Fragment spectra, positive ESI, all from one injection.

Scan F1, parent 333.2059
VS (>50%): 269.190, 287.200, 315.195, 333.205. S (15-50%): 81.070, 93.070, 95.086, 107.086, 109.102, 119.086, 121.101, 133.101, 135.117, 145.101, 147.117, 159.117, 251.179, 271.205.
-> Ion formula C20H29O4+; adduct and structure open. Likely class: Prenol lipids. RT 10.1 min.
Peak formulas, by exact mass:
  333.205 precursor
  315.195 C20H27O3+ loss of H2O
  287.200 C19H27O2+ loss of CH2O2
  269.190 C19H25O+ loss of CH2O2 + H2O
  251.179 C19H23+ loss of CH6O4
  119.086 C9H11+
  109.102 C8H13+
  107.086 C8H11+
  95.086 C7H11+
  93.070 C7H9+
  81.070 C6H9+

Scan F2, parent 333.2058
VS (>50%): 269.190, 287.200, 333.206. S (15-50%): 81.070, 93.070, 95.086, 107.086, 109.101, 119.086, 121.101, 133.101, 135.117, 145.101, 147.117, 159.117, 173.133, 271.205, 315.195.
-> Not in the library, but it fragments like 7-hydroxy-1,4a-dimethyl-9-oxo-7-propan-2-yl-2,3,4,4b,5,6,10,10a-octahydrophenanthrene-1-carboxylic acid (CC(C)C1(O)C=C2C(=O)CC3C(C)(C(=O)O)CCCC3(C)C2CC1) offset by -2.0157 = -H2. That gives C20H28O4 ([M+H]+). The link is tentative. RT 10.2 min.
Peak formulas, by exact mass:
  333.206 precursor
  271.205 C19H27O+ loss of CH2O3
  269.190 C19H25O+ loss of CH2O2 + H2O
  119.086 C9H11+
  109.101 C8H13+
  107.086 C8H11+
  95.086 C7H11+
  93.070 C7H9+
  81.070 C6H9+

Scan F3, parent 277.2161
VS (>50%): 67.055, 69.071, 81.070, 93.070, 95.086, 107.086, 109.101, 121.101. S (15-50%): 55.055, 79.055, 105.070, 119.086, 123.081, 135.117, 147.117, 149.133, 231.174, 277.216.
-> Ion formula C18H29O2+; adduct and structure open. Likely class: Fatty Acyls. RT 10.1 min.
Peak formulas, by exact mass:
  277.216 precursor
  231.174 C16H23O+ loss of C2H6O
  149.133 C11H17+ loss of C7H12O2
  123.081 C8H11O+ loss of C10H18O
  119.086 C9H11+ loss of C9H18O2
  109.101 C8H13+ loss of C10H16O2
  107.086 C8H11+ loss of C10H18O2
  105.070 C8H9+ loss of C10H20O2
  95.086 C7H11+ loss of C11H18O2
  93.070 C7H9+ loss of C11H20O2
  81.070 C6H9+ loss of C12H20O2
  79.055 C6H7+ loss of C12H22O2
  69.071 C5H9+
  67.055 C5H7+
  55.055 C4H7+

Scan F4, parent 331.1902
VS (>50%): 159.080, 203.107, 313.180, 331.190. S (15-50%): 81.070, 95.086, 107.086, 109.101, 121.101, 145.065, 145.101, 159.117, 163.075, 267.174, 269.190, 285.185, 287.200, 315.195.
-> Ion formula C20H27O4+; adduct and structure open. RT 10.0 min.
Peak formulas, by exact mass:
  331.190 precursor
  313.180 C20H25O3+ loss of H2O
  287.200 C19H27O2+ loss of CO2
  285.185 C19H25O2+ loss of CH2O2
  269.190 C19H25O+ loss of CH2O3
  267.174 C19H23O+ loss of CH2O2 + H2O
  203.107 C13H15O2+ loss of C7H12O2
  163.075 C10H11O2+ loss of C10H16O2
  159.080 C11H11O+ loss of C9H16O3
  145.065 C10H9O+ loss of C10H18O3
  109.101 C8H13+
  107.086 C8H11+
  95.086 C7H11+
  81.070 C6H9+

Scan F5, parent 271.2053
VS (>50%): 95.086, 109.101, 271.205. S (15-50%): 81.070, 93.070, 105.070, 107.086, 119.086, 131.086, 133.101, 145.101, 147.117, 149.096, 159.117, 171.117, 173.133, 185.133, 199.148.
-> Ion formula C19H27O+; adduct and structure open. RT 10.4 min.
Peak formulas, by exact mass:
  271.205 precursor
  199.148 C15H19+ loss of C4H8O
  185.133 C14H17+ loss of C5H10O
  119.086 C9H11+ loss of C10H16O
  109.101 C8H13+ loss of C11H14O
  107.086 C8H11+ loss of C11H16O
  105.070 C8H9+ loss of C11H18O
  95.086 C7H11+ loss of C12H16O
  93.070 C7H9+ loss of C12H18O
  81.070 C6H9+ loss of C13H18O

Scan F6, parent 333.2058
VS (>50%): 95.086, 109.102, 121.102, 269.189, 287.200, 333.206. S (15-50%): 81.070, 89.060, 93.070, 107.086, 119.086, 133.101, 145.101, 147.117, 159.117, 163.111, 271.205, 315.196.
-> Ion formula C20H29O4+; adduct and structure open. Likely class: Prenol lipids. RT 10.3 min.
Peak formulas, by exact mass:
  333.206 precursor
  315.196 C20H27O3+ loss of H2O
  287.200 C19H27O2+ loss of CH2O2
  269.189 C19H25O+ loss of CH2O2 + H2O
  163.111 C11H15O+ loss of C9H14O3
  119.086 C9H11+
  109.102 C8H13+
  107.086 C8H11+
  95.086 C7H11+
  93.070 C7H9+
  81.070 C6H9+

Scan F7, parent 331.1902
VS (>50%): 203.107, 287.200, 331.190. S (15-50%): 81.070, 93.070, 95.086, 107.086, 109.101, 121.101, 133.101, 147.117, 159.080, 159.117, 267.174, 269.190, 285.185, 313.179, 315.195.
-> Ion formula C20H27O4+; adduct and structure open. RT 9.9 min.
Peak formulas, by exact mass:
  331.190 precursor
  313.179 C20H25O3+ loss of H2O
  287.200 C19H27O2+ loss of CO2
  285.185 C19H25O2+ loss of CH2O2
  269.190 C19H25O+ loss of CH2O3
  267.174 C19H23O+ loss of CH2O2 + H2O
  203.107 C13H15O2+ loss of C7H12O2
  159.080 C11H11O+ loss of C9H16O3
  109.101 C8H13+
  107.086 C8H11+
  95.086 C7H11+
  93.070 C7H9+
  81.070 C6H9+

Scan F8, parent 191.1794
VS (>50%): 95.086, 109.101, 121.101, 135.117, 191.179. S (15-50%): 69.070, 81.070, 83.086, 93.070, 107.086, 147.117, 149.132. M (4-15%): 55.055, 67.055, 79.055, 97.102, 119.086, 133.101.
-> Ion formula C14H23+; adduct and structure open. RT 10.3 min.
Peak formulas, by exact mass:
  191.179 precursor
  149.132 C11H17+ loss of C3H6
  119.086 C9H11+ loss of C5H12
  109.101 C8H13+ loss of C6H10
  107.086 C8H11+ loss of C6H12
  97.102 C7H13+ loss of C7H10
  95.086 C7H11+ loss of C7H12
  93.070 C7H9+ loss of C7H14
  83.086 C6H11+ loss of C8H12
  81.070 C6H9+ loss of C8H14
  79.055 C6H7+ loss of C8H16
  69.070 C5H9+ loss of C9H14
  67.055 C5H7+ loss of C9H16
  55.055 C4H7+ loss of C10H16

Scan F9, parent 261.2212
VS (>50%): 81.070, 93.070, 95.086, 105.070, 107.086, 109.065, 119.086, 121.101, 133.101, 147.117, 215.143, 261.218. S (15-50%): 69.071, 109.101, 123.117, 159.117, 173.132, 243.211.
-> Ion formula C18H29O+; adduct and structure open. RT 10.1 min.
Peak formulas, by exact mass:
  243.211 C18H27+ loss of H2O
  123.117 C9H15+ loss of C9H14O
  119.086 C9H11+ loss of C9H18O
  109.101 C8H13+ loss of C10H16O
  109.065 C7H9O+ loss of C11H20
  107.086 C8H11+ loss of C10H18O
  105.070 C8H9+ loss of C10H20O
  95.086 C7H11+ loss of C11H18O
  93.070 C7H9+ loss of C11H20O
  81.070 C6H9+ loss of C12H20O
  69.071 C5H9+ loss of C13H20O

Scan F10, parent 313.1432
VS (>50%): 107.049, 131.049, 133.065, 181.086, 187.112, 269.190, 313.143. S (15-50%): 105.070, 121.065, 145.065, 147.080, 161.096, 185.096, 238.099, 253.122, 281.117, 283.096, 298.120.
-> Ion formula C19H21O4+; adduct and structure open. RT 10.3 min.
Peak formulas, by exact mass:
  313.143 precursor
  298.120 C18H18O4+•
  283.096 C17H15O4+ loss of C2H6
  281.117 C18H17O3+ loss of CH4O
  253.122 C17H17O2+ loss of C2H4O2
  238.099 C16H14O2+•
  187.112 C13H15O+ loss of C6H6O3
  185.096 C13H13O+ loss of C6H8O3
  181.086 C10H13O3+ loss of C9H8O
  161.096 C11H13O+ loss of C8H8O3
  145.065 C10H9O+ loss of C9H12O3
  133.065 C9H9O+ loss of C10H12O3
  131.049 C9H7O+ loss of C10H14O3
  121.065 C8H9O+ loss of C11H12O3
  107.049 C7H7O+
  105.070 C8H9+

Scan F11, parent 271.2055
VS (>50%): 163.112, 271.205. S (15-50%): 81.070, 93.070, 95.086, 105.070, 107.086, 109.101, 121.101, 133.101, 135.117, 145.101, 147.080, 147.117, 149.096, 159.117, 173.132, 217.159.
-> Ion formula C19H27O+; adduct and structure open. RT 10.1 min.
Peak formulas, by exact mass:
  271.205 precursor
  217.159 C15H21O+ loss of C4H6
  163.112 C11H15O+ loss of C8H12
  109.101 C8H13+ loss of C11H14O
  107.086 C8H11+ loss of C11H16O
  105.070 C8H9+ loss of C11H18O
  95.086 C7H11+ loss of C12H16O
  93.070 C7H9+ loss of C12H18O
  81.070 C6H9+ loss of C13H18O

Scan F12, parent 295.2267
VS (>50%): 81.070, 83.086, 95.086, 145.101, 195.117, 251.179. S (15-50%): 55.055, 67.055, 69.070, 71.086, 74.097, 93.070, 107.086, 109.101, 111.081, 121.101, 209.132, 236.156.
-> Ion formula C18H31O3+; adduct and structure open. RT 10.0 min.
Peak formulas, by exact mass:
  111.081 C7H11O+ loss of C11H20O2
  109.101 C8H13+ loss of C10H18O3
  107.086 C8H11+ loss of C10H20O3
  95.086 C7H11+
  93.070 C7H9+
  83.086 C6H11+
  81.070 C6H9+
  71.086 C5H11+
  69.070 C5H9+
  67.055 C5H7+
  55.055 C4H7+

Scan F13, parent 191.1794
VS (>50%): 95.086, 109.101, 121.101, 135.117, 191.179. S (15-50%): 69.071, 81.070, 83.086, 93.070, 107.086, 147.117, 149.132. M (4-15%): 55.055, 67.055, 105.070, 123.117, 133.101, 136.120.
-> Ion formula C14H23+; adduct and structure open. RT 10.1 min.
Peak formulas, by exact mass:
  191.179 precursor
  149.132 C11H17+ loss of C3H6
  123.117 C9H15+ loss of C5H8
  109.101 C8H13+ loss of C6H10
  107.086 C8H11+ loss of C6H12
  105.070 C8H9+ loss of C6H14
  95.086 C7H11+ loss of C7H12
  93.070 C7H9+ loss of C7H14
  83.086 C6H11+ loss of C8H12
  81.070 C6H9+ loss of C8H14
  69.071 C5H9+ loss of C9H14
  67.055 C5H7+ loss of C9H16
  55.055 C4H7+ loss of C10H16

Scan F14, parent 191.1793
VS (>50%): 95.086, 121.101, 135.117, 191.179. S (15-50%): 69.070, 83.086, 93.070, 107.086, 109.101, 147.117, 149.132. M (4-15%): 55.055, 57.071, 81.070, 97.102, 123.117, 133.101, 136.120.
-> Ion formula C14H23+; adduct and structure open. RT 10.2 min.
Peak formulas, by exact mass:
  191.179 precursor
  149.132 C11H17+ loss of C3H6
  123.117 C9H15+ loss of C5H8
  109.101 C8H13+ loss of C6H10
  107.086 C8H11+ loss of C6H12
  97.102 C7H13+ loss of C7H10
  95.086 C7H11+ loss of C7H12
  93.070 C7H9+ loss of C7H14
  83.086 C6H11+ loss of C8H12
  81.070 C6H9+ loss of C8H14
  69.070 C5H9+ loss of C9H14
  57.071 C4H9+ loss of C10H14
  55.055 C4H7+ loss of C10H16

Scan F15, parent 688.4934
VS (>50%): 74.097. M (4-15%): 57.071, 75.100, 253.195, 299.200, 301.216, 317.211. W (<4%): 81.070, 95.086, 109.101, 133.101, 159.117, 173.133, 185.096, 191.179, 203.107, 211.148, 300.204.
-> Unassigned. RT 10.3 min.

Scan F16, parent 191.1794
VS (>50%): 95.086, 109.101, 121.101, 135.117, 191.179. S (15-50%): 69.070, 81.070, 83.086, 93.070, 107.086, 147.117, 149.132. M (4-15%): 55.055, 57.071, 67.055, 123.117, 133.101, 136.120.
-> Ion formula C14H23+; adduct and structure open. RT 10.0 min.
Peak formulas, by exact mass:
  191.179 precursor
  149.132 C11H17+ loss of C3H6
  123.117 C9H15+ loss of C5H8
  109.101 C8H13+ loss of C6H10
  107.086 C8H11+ loss of C6H12
  95.086 C7H11+ loss of C7H12
  93.070 C7H9+ loss of C7H14
  83.086 C6H11+ loss of C8H12
  81.070 C6H9+ loss of C8H14
  69.070 C5H9+ loss of C9H14
  67.055 C5H7+ loss of C9H16
  57.071 C4H9+ loss of C10H14
  55.055 C4H7+ loss of C10H16

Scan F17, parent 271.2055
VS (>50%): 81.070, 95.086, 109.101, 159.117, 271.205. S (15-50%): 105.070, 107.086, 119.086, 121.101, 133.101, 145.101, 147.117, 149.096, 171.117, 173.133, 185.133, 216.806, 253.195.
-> Ion formula C19H27O+; adduct and structure open. RT 10.3 min.
Peak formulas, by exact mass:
  271.205 precursor
  253.195 C19H25+ loss of H2O
  185.133 C14H17+ loss of C5H10O
  119.086 C9H11+ loss of C10H16O
  109.101 C8H13+ loss of C11H14O
  107.086 C8H11+ loss of C11H16O
  105.070 C8H9+ loss of C11H18O
  95.086 C7H11+ loss of C12H16O
  81.070 C6H9+ loss of C13H18O

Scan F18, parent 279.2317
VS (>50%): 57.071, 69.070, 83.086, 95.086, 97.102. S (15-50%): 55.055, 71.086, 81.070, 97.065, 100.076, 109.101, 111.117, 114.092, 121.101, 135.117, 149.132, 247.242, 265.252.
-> Ion formula C18H31O2+; adduct and structure open. RT 10.2 min.
Peak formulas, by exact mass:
  149.132 C11H17+ loss of C7H14O2
  111.117 C8H15+ loss of C10H16O2
  109.101 C8H13+ loss of C10H18O2
  97.102 C7H13+ loss of C11H18O2
  97.065 C6H9O+ loss of C12H22O
  95.086 C7H11+ loss of C11H20O2
  83.086 C6H11+ loss of C12H20O2
  81.070 C6H9+ loss of C12H22O2
  71.086 C5H11+
  69.070 C5H9+
  57.071 C4H9+
  55.055 C4H7+

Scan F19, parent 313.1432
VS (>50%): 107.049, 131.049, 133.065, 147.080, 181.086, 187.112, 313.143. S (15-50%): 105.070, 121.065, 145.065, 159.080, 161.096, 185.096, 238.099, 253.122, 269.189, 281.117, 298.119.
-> Ion formula C19H21O4+; adduct and structure open. RT 10.1 min.
Peak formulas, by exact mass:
  313.143 precursor
  281.117 C18H17O3+ loss of CH4O
  253.122 C17H17O2+ loss of C2H4O2
  238.099 C16H14O2+•
  187.112 C13H15O+ loss of C6H6O3
  185.096 C13H13O+ loss of C6H8O3
  181.086 C10H13O3+ loss of C9H8O
  161.096 C11H13O+ loss of C8H8O3
  159.080 C11H11O+ loss of C8H10O3
  145.065 C10H9O+ loss of C9H12O3
  133.065 C9H9O+ loss of C10H12O3
  131.049 C9H7O+ loss of C10H14O3
  121.065 C8H9O+ loss of C11H12O3
  107.049 C7H7O+
  105.070 C8H9+

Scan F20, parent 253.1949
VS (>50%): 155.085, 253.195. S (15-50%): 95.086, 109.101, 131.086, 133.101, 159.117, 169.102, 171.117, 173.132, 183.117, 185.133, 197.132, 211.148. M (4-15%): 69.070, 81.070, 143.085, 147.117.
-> Ion formula C19H25+; adduct and structure open. RT 10.4 min.
Peak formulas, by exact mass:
  253.195 precursor
  211.148 C16H19+ loss of C3H6
  197.132 C15H17+ loss of C4H8
  185.133 C14H17+ loss of C5H8
  183.117 C14H15+ loss of C5H10
  169.102 C13H13+ loss of C6H12
  155.085 C12H11+ loss of C7H14
  143.085 C11H11+ loss of C8H14
  109.101 C8H13+ loss of C11H12
  95.086 C7H11+ loss of C12H14
  81.070 C6H9+ loss of C13H16
  69.070 C5H9+ loss of C14H16

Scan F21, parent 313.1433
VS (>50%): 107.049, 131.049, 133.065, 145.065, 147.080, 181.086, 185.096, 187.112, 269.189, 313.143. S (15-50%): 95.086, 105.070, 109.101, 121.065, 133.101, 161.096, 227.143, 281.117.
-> Ion formula C19H21O4+; adduct and structure open. RT 10.4 min.
Peak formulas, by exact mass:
  313.143 precursor
  281.117 C18H17O3+ loss of CH4O
  227.143 C16H19O+ loss of C3H2O3
  187.112 C13H15O+ loss of C6H6O3
  185.096 C13H13O+ loss of C6H8O3
  181.086 C10H13O3+ loss of C9H8O
  161.096 C11H13O+ loss of C8H8O3
  145.065 C10H9O+ loss of C9H12O3
  133.065 C9H9O+ loss of C10H12O3
  131.049 C9H7O+ loss of C10H14O3
  121.065 C8H9O+ loss of C11H12O3
  109.101 C8H13+
  107.049 C7H7O+
  105.070 C8H9+
  95.086 C7H11+

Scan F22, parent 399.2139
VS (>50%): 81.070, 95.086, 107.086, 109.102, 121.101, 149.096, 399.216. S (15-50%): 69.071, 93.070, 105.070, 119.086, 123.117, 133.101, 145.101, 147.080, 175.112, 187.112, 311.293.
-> Likely formula C22H32O5 ([M+Na]+, ion C22H32NaO5+). RT 10.2 min.
Peak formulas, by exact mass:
  399.216 precursor
  187.112 C13H15O+
  175.112 C12H15O+
  123.117 C9H15+
  119.086 C9H11+
  109.102 C8H13+
  107.086 C8H11+
  105.070 C8H9+
  95.086 C7H11+
  93.070 C7H9+
  81.070 C6H9+
  69.071 C5H9+

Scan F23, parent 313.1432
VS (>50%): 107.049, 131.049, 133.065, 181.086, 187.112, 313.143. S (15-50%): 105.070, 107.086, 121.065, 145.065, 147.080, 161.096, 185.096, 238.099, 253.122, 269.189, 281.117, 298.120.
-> Ion formula C19H21O4+; adduct and structure open. RT 10.2 min.
Peak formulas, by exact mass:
  313.143 precursor
  298.120 C18H18O4+•
  281.117 C18H17O3+ loss of CH4O
  253.122 C17H17O2+ loss of C2H4O2
  238.099 C16H14O2+•
  187.112 C13H15O+ loss of C6H6O3
  185.096 C13H13O+ loss of C6H8O3
  181.086 C10H13O3+ loss of C9H8O
  161.096 C11H13O+ loss of C8H8O3
  145.065 C10H9O+ loss of C9H12O3
  133.065 C9H9O+ loss of C10H12O3
  131.049 C9H7O+ loss of C10H14O3
  121.065 C8H9O+ loss of C11H12O3
  107.086 C8H11+
  107.049 C7H7O+
  105.070 C8H9+

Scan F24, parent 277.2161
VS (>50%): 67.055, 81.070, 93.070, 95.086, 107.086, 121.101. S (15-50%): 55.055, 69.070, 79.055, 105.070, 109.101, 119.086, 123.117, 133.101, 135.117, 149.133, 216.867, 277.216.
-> Ion formula C18H29O2+; adduct and structure open. Likely class: Fatty Acyls. RT 10.3 min.
Peak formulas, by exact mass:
  277.216 precursor
  149.133 C11H17+ loss of C7H12O2
  123.117 C9H15+ loss of C9H14O2
  119.086 C9H11+ loss of C9H18O2
  109.101 C8H13+ loss of C10H16O2
  107.086 C8H11+ loss of C10H18O2
  105.070 C8H9+ loss of C10H20O2
  95.086 C7H11+ loss of C11H18O2
  93.070 C7H9+ loss of C11H20O2
  81.070 C6H9+ loss of C12H20O2
  79.055 C6H7+ loss of C12H22O2
  69.070 C5H9+
  67.055 C5H7+
  55.055 C4H7+

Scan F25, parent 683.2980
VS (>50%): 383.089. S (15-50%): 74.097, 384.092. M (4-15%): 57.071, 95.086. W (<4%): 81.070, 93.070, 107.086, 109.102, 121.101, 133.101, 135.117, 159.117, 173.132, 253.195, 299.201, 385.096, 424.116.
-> No confident match or formula. RT 10.2 min.

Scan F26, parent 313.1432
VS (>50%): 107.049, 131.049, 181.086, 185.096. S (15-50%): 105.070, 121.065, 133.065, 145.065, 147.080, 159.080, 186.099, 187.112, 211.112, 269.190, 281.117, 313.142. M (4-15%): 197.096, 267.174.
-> Ion formula C19H21O4+; adduct and structure open. RT 10.0 min.
Peak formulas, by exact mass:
  313.142 precursor
  281.117 C18H17O3+ loss of CH4O
  211.112 C15H15O+ loss of C4H6O3
  197.096 C14H13O+ loss of C5H8O3
  187.112 C13H15O+ loss of C6H6O3
  185.096 C13H13O+ loss of C6H8O3
  181.086 C10H13O3+ loss of C9H8O
  159.080 C11H11O+ loss of C8H10O3
  145.065 C10H9O+ loss of C9H12O3
  133.065 C9H9O+ loss of C10H12O3
  131.049 C9H7O+ loss of C10H14O3
  121.065 C8H9O+ loss of C11H12O3
  107.049 C7H7O+
  105.070 C8H9+

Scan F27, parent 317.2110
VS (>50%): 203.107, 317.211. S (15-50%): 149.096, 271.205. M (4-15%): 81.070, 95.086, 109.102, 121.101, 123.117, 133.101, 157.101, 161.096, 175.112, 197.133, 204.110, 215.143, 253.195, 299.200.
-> Ion formula C20H29O3+; adduct and structure open. RT 10.3 min.
Peak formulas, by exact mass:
  317.211 precursor
  299.200 C20H27O2+ loss of H2O
  271.205 C19H27O+ loss of CH2O2
  253.195 C19H25+ loss of CH2O2 + H2O
  215.143 C15H19O+ loss of C5H10O2
  203.107 C13H15O2+ loss of C7H14O
  197.133 C15H17+ loss of C5H12O3
  175.112 C12H15O+ loss of C8H14O2
  161.096 C11H13O+ loss of C9H16O2
  123.117 C9H15+ loss of C11H14O3
  109.102 C8H13+
  95.086 C7H11+
  81.070 C6H9+

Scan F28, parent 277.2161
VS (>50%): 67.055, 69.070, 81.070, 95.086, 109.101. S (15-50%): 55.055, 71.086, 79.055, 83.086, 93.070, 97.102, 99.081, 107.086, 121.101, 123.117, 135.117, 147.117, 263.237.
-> Ion formula C18H29O2+; adduct and structure open. Likely class: Fatty Acyls. RT 10.0 min.
Peak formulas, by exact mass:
  123.117 C9H15+ loss of C9H14O2
  109.101 C8H13+ loss of C10H16O2
  107.086 C8H11+ loss of C10H18O2
  99.081 C6H11O+ loss of C12H18O
  97.102 C7H13+ loss of C11H16O2
  95.086 C7H11+ loss of C11H18O2
  93.070 C7H9+ loss of C11H20O2
  83.086 C6H11+ loss of C12H18O2
  81.070 C6H9+ loss of C12H20O2
  79.055 C6H7+ loss of C12H22O2
  71.086 C5H11+
  69.070 C5H9+
  67.055 C5H7+
  55.055 C4H7+

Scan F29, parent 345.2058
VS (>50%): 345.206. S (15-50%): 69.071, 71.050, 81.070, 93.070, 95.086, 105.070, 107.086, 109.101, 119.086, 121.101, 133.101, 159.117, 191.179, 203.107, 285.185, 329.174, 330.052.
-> Ion formula C21H29O4+; adduct and structure open. RT 10.0 min.
Peak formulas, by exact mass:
  345.206 precursor
  329.174 C20H25O4+ loss of CH4
  285.185 C19H25O2+ loss of C2H4O2
  203.107 C13H15O2+ loss of C8H14O2
  191.179 C14H23+ loss of C7H6O4
  119.086 C9H11+
  109.101 C8H13+
  107.086 C8H11+
  105.070 C8H9+
  95.086 C7H11+
  93.070 C7H9+
  81.070 C6H9+
  71.050 C4H7O+
  69.071 C5H9+

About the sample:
Source given for the study: environmental samples
MS platform: Q Exactive HF
Preparation in this study: Soil extracts analysed by LC-MS/MS on a Q Exactive HF in positive mode.
Material: forest soil
Setting: forest
Method: positive mode LC-MS/MS, Q Exactive HF
Data set: Tuebingen Forest Soil Meta-Metabolome
